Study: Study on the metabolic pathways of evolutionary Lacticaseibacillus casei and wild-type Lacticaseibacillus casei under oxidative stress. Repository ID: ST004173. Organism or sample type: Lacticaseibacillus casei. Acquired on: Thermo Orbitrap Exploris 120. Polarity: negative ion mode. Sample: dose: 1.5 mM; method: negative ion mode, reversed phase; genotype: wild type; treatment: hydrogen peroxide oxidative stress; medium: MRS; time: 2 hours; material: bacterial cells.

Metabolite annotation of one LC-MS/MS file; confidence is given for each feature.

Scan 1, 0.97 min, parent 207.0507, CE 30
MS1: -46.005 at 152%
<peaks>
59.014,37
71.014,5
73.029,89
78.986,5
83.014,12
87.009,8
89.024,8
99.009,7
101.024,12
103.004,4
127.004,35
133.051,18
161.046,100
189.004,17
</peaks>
The ion is C7H11O7-.
Peaks: 59.014 = C2H3O2-; 71.014 = C3H3O2-; 73.029 = C3H5O2-; 83.014 = C4H3O2-; 87.009 = C3H3O3-; 89.024 = C3H5O3-; 99.009 = C4H3O3-; 101.024 = C4H5O3-; 103.004 = C3H3O4-; 127.004 = C5H3O4- loss of C2H8O3; 133.051 = C5H9O4- loss of C2H2O3; 161.046 = C6H9O5- loss of CH2O2

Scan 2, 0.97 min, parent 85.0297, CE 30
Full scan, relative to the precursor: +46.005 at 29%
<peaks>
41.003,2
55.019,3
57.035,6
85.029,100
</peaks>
The ion is C4H5O2-. May be an in-source fragment.
Peaks: 41.003 = C2HO- loss of C2H4O; 55.019 = C3H3O- loss of CH2O; 57.035 = C3H5O- loss of CO; 85.029 = C4H5O2- (precursor)

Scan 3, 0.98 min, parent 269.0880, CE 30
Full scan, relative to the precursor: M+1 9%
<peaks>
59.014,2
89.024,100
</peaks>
The ion is C9H17O9-.
Peaks: 89.024 = C3H5O3-

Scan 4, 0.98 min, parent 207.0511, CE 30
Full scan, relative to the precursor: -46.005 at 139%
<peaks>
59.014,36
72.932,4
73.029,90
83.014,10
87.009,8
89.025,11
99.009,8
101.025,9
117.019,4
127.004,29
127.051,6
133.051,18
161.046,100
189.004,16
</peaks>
The ion is C7H11O7-.
Peaks: 59.014 = C2H3O2-; 73.029 = C3H5O2-; 83.014 = C4H3O2-; 87.009 = C3H3O3-; 89.025 = C3H5O3-; 99.009 = C4H3O3-; 101.025 = C4H5O3-; 127.004 = C5H3O4- loss of C2H8O3; 133.051 = C5H9O4- loss of C2H2O3; 161.046 = C6H9O5- loss of CH2O2

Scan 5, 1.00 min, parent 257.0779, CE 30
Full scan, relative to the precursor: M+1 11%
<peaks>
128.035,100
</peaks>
The ion is C10H13N2O6-.
Peaks: 128.035 = C5H6NO3-
